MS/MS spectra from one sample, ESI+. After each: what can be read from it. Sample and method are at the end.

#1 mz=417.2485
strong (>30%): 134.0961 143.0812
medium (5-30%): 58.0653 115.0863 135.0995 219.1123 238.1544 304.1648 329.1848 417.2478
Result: Peaks explained: 143.0812 C6H11N2O2+, 134.0961 C9H12N+, 58.0653 C3H8N+. Ion C22H33N4O4+, likely [M+H]+ of C22H32N4O4; structure open. Likely class: Carboxylic acids and derivatives. Confidence 1.00. Retention time: 4.6 min.
Ranked candidates for C22H32N4O4 [M+H]+: CC(C)CC1N=C(O)C(C)N(C)C(=O)CN=C(O)C(Cc2ccccc2)N(C)C1=O, p=0.14 | CC(C)CC1NC(=O)C(Cc2ccccc2)N(C)C(=O)CNC(=O)C(C)N(C)C1=O (in silico), p=0.03 | not listed, p=0.83

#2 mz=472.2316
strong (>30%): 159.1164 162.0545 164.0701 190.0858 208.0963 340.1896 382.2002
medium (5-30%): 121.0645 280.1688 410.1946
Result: Main product ions: 382.2002 C23H28NO4+, 340.1896 C21H26NO3+, 190.0858 C11H12NO2+, 159.1164 C12H15+. Ion formula C26H34NO7+; adduct and structure open. Confidence 0.93. Retention time: 4.7 min.

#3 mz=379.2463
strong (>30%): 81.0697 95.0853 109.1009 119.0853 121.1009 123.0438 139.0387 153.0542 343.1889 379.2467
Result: Fragments: 153.0542 C8H9O3+, 139.0387 C7H7O3+, 119.0853 C9H11+. Ion formula C22H35O5+; adduct and structure open. Confidence 1.00. Retention time: 4.7 min.

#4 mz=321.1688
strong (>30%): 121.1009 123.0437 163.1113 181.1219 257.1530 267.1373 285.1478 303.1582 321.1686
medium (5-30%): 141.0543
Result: Fragment formulas: 303.1582 C18H23O4+, 285.1478 C18H21O3+, 163.1113 C11H15O+. Ion C18H25O5+, likely [M+H]+ of C18H24O5; structure open. Confidence 0.97. Retention time: 4.7 min.
Ranked candidates for C18H24O5 [M+H]+: CC12CCC3C(CCC4(O)C(O)C(=O)C=CC34O)C1CCC2=O, p=0.04 | Tricycloalternarene L, CC(CCC(=O)O)C1=CCC2(C)OC3=C(CC12)C(=O)CCC3O, p=0.03 | Tricycloalternarene a, CC(CCC(=O)O)C1=CCC2(C)OC3=C(CC12)C(=O)C(O)CC3, p=0.03 | not listed, p=0.90

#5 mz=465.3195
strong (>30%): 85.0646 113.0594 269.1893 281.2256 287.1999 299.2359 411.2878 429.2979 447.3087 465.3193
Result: Peaks explained: 447.3087 C27H43O5+, 299.2359 C21H31O+, 113.0594 C6H9O2+, 85.0646 C5H9O+. Ion formula C27H45O6+; adduct and structure open. Likely class: Steroids and steroid derivatives. Confidence 1.00. Retention time: 4.7 min.

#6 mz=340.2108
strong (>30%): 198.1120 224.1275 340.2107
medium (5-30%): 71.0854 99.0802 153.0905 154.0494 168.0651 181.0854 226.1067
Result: Main product ions: 226.1067 C11H16NO4+, 224.1275 C12H18NO3+, 198.1120 C10H16NO3+, 154.0494 C7H8NO3+, 153.0905 C9H13O2+, 71.0854 C5H11+. Ion C18H30NO5+, likely [M+H]+ of C18H29NO5; structure open. Confidence 0.87. Retention time: 4.7 min.

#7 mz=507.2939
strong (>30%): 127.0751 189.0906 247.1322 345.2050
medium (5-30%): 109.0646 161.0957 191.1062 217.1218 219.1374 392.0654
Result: Fragment formulas: 345.2050 C21H29O4+, 247.1322 C15H19O3+, 127.0751 C7H11O2+. Ion formula C28H43O8+; adduct and structure open. Confidence 0.94. Retention time: 4.7 min.

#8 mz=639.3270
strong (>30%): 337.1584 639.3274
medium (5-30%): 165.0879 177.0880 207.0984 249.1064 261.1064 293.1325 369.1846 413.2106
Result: No annotation. Retention time: 4.7 min.

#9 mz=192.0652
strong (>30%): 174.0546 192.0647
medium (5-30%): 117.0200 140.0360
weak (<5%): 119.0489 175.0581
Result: Fragments: 174.0546 C10H8NO2+, 119.0489 C8H7O+. Ion formula C10H10NO3+; adduct and structure open. Confidence 1.00. Retention time: 4.7 min.

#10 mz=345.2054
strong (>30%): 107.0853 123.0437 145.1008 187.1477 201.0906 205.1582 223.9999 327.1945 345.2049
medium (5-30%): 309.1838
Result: Ion formula C21H29O4+; adduct and structure open. Confidence 1.00. Retention time: 4.7 min.

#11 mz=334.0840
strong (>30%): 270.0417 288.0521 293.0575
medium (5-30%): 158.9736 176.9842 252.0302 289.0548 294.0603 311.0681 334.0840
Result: Unknown. Retention time: 4.8 min.

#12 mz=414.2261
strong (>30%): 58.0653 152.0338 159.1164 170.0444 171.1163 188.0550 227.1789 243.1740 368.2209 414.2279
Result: Peaks explained: 227.1789 C17H23+, 188.0550 C7H10NO5+. Ion C24H32NO5+, likely [M+H]+ of C24H31NO5; structure open. Confidence 0.78. Retention time: 4.8 min.

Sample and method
Organism or sample type: Alternaria
Acquired on: Q Exactive
Preparation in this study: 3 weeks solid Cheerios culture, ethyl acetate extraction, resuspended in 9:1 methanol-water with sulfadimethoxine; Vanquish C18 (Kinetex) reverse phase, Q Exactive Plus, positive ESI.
Time: 3 weeks
Method: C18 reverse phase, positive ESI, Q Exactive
Extract: ethyl acetate
Material: fungal culture extract
Title: Chemical and Genetic Fungal Diversity
Accession: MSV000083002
